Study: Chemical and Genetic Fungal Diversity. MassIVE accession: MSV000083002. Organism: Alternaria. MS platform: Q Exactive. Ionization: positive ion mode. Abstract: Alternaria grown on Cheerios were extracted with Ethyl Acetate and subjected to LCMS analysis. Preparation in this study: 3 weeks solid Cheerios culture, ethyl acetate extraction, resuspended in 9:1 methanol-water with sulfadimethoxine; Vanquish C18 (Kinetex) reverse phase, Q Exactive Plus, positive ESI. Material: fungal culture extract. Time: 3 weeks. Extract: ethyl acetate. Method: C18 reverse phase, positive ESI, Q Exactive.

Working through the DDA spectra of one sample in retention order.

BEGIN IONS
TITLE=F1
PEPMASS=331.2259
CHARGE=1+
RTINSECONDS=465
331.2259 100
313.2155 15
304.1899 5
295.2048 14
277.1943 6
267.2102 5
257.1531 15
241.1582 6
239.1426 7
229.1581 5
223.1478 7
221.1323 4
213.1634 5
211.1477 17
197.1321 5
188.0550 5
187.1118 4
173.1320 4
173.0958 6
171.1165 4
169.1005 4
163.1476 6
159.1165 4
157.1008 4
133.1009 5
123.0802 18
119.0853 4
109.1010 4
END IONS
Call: Ion formula C21H31O3+; adduct and structure open. Estimated probability 1.00.
Annotated peaks: 109.1010 C8H13+; 119.0853 C9H11+; 123.0802 C8H11O+; 133.1009 C10H13+; 157.1008 C12H13+; 159.1165 C12H15+; 163.1476 C12H19+; 169.1005 C13H13+; 171.1165 C13H15+; 173.0958 C12H13O+; 173.1320 C13H17+; 187.1118 C13H15O+; 197.1321 C15H17+; 211.1477 C16H19+; 213.1634 C16H21+; 229.1581 C16H21O+; 241.1582 C17H21O+ loss of C4H10O2; 257.1531 C17H21O2+ loss of C4H10O; 267.2102 C20H27+ loss of CH2O2 + H2O; 277.1943 C21H25+ loss of 3 H2O; 295.2048 C21H27O+ loss of 2 H2O; 313.2155 C21H29O2+ loss of H2O; 331.2259 C21H31O3+ precursor

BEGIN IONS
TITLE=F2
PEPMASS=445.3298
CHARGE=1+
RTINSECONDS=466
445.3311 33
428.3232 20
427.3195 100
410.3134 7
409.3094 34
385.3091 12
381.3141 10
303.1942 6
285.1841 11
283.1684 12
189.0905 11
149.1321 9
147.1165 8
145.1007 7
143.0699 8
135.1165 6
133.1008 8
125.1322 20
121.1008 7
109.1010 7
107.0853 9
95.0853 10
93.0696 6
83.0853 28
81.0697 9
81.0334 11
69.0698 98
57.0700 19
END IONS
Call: Ion formula C28H45O4+; adduct and structure open. Estimated probability 1.00.
Annotated peaks: 57.0700 C4H9+; 69.0698 C5H9+; 81.0334 C5H5O+; 81.0697 C6H9+; 83.0853 C6H11+; 93.0696 C7H9+; 95.0853 C7H11+; 107.0853 C8H11+; 109.1010 C8H13+; 125.1322 C9H17+; 133.1008 C10H13+; 135.1165 C10H15+; 143.0699 C7H11O3+; 145.1007 C11H13+; 147.1165 C11H15+; 149.1321 C11H17+; 189.0905 C12H13O2+; 285.1841 C19H25O2+; 303.1942 C19H27O3+; 381.3141 C27H41O+ loss of CH2O2 + H2O; 385.3091 C26H41O2+ loss of C2H4O2; 409.3094 C28H41O2+ loss of 2 H2O; 427.3195 C28H43O3+ loss of H2O; 445.3311 C28H45O4+ precursor

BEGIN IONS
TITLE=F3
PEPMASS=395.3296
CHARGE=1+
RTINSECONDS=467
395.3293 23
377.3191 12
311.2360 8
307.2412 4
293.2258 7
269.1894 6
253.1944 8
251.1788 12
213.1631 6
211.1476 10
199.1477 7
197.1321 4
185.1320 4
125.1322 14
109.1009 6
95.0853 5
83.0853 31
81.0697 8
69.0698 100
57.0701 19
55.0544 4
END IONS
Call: Ion formula C28H43O+; adduct and structure open. Likely class: Steroids and steroid derivatives. Estimated probability 1.00.
Annotated peaks: 55.0544 C4H7+; 57.0701 C4H9+; 69.0698 C5H9+; 81.0697 C6H9+; 83.0853 C6H11+; 95.0853 C7H11+; 109.1009 C8H13+; 125.1322 C9H17+; 185.1320 C14H17+; 197.1321 C15H17+; 199.1477 C15H19+; 211.1476 C16H19+; 213.1631 C16H21+; 251.1788 C19H23+; 253.1944 C19H25+; 269.1894 C19H25O+; 293.2258 C22H29+; 307.2412 C23H31+ loss of C5H12O; 311.2360 C22H31O+ loss of C6H12; 377.3191 C28H41+ loss of H2O; 395.3293 C28H43O+ precursor

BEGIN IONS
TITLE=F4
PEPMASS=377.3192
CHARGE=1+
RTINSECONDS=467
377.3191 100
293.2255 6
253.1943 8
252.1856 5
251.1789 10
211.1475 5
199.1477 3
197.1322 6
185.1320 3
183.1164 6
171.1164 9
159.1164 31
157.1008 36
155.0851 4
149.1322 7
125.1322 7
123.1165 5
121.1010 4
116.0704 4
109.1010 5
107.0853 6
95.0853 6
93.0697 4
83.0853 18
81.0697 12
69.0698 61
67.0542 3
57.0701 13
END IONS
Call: Ion formula C28H41+; adduct and structure open. Estimated probability 0.99.
Annotated peaks: 57.0701 C4H9+; 67.0542 C5H7+; 69.0698 C5H9+; 81.0697 C6H9+; 83.0853 C6H11+; 93.0697 C7H9+; 95.0853 C7H11+; 107.0853 C8H11+; 109.1010 C8H13+; 123.1165 C9H15+; 125.1322 C9H17+; 149.1322 C11H17+; 155.0851 C12H11+; 157.1008 C12H13+; 159.1164 C12H15+; 171.1164 C13H15+; 183.1164 C14H15+; 185.1320 C14H17+; 197.1322 C15H17+; 199.1477 C15H19+; 211.1475 C16H19+; 251.1789 C19H23+; 253.1943 C19H25+; 293.2255 C22H29+ loss of C6H12; 377.3191 C28H41+ precursor

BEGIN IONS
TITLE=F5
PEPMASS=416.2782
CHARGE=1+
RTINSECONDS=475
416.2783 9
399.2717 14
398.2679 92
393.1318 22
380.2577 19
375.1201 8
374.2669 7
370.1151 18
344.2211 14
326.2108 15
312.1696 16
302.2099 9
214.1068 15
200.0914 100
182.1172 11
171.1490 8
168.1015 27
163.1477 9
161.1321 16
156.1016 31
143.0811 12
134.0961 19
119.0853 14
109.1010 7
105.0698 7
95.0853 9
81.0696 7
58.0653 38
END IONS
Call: Level 3: related to the [M+H]+ ion of a known compound, CCC(C)c1c(O)c(C(=O)C2C3C(C)CC(C)CC3C=CC2C2(C)OC2C)c(O)n1C, with -CH2 (-14.0157 Da). 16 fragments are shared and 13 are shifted. Ion C25H38NO4+, neutral C25H37NO4. The formula is firmer than the structure.
Annotated peaks: 81.0696 C6H9+; 95.0853 C7H11+; 105.0698 C8H9+; 109.1010 C8H13+; 119.0853 C9H11+; 156.1016 C8H14NO2+; 161.1321 C12H17+; 163.1477 C12H19+; 168.1015 C9H14NO2+; 182.1172 C10H16NO2+; 200.0914 C9H14NO4+; 214.1068 C10H16NO4+; 302.2099 C19H28NO2+; 326.2108 C21H28NO2+ loss of C4H10O2; 344.2211 C21H30NO3+ loss of C4H8O; 380.2577 C25H34NO2+ loss of 2 H2O; 398.2679 C25H36NO3+ loss of H2O; 416.2783 C25H38NO4+ precursor

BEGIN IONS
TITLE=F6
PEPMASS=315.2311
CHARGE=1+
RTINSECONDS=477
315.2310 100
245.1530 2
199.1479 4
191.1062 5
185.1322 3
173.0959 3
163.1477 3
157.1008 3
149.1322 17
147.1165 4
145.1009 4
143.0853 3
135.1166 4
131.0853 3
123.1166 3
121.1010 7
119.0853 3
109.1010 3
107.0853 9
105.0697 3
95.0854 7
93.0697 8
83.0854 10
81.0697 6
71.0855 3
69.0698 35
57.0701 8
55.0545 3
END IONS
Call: Ion formula C21H31O2+; adduct and structure open. Estimated probability 1.00.
Annotated peaks: 55.0545 C4H7+; 57.0701 C4H9+; 69.0698 C5H9+; 71.0855 C5H11+; 81.0697 C6H9+; 83.0854 C6H11+; 93.0697 C7H9+; 95.0854 C7H11+; 105.0697 C8H9+; 107.0853 C8H11+; 109.1010 C8H13+; 119.0853 C9H11+; 123.1166 C9H15+; 131.0853 C10H11+; 135.1166 C10H15+; 143.0853 C11H11+; 145.1009 C11H13+; 147.1165 C11H15+; 149.1322 C11H17+; 157.1008 C12H13+; 163.1477 C12H19+; 173.0959 C12H13O+; 185.1322 C14H17+; 191.1062 C12H15O2+; 199.1479 C15H19+; 245.1530 C16H21O2+ loss of C5H10; 315.2310 C21H31O2+ precursor

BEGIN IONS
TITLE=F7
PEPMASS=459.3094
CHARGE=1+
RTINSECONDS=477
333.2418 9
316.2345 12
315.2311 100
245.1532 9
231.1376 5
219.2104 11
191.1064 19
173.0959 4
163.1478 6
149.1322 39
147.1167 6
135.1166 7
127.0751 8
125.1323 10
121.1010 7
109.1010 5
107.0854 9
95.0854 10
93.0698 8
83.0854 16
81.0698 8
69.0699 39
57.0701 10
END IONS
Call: Ion formula C28H43O5+; adduct and structure open. Likely class: Prenol lipids. Estimated probability 0.98.
Annotated peaks: 57.0701 C4H9+; 69.0699 C5H9+; 81.0698 C6H9+; 83.0854 C6H11+; 93.0698 C7H9+; 95.0854 C7H11+; 107.0854 C8H11+; 109.1010 C8H13+; 125.1323 C9H17+; 127.0751 C7H11O2+; 135.1166 C10H15+; 147.1167 C11H15+; 149.1322 C11H17+; 163.1478 C12H19+; 173.0959 C12H13O+; 191.1064 C12H15O2+; 219.2104 C16H27+; 231.1376 C15H19O2+; 245.1532 C16H21O2+; 315.2311 C21H31O2+; 333.2418 C21H33O3+

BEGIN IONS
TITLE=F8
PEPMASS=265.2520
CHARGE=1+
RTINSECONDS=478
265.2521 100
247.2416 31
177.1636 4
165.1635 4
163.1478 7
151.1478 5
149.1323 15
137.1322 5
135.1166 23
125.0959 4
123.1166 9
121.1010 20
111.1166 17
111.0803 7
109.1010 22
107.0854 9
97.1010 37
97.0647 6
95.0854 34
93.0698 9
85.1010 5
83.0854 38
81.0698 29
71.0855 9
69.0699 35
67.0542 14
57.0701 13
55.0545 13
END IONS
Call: Ion formula C18H33O+; adduct and structure open. Likely class: Fatty Acyls. Estimated probability 1.00.
Annotated peaks: 55.0545 C4H7+; 57.0701 C4H9+; 67.0542 C5H7+; 69.0699 C5H9+; 71.0855 C5H11+; 81.0698 C6H9+; 83.0854 C6H11+; 85.1010 C6H13+; 93.0698 C7H9+; 95.0854 C7H11+; 97.0647 C6H9O+; 97.1010 C7H13+; 107.0854 C8H11+; 109.1010 C8H13+; 111.0803 C7H11O+; 111.1166 C8H15+; 123.1166 C9H15+; 125.0959 C8H13O+; 135.1166 C10H15+; 137.1322 C10H17+; 149.1323 C11H17+; 151.1478 C11H19+; 163.1478 C12H19+; 165.1635 C12H21+; 177.1636 C13H21+ loss of C5H12O; 247.2416 C18H31+ loss of H2O; 265.2521 C18H33O+ precursor
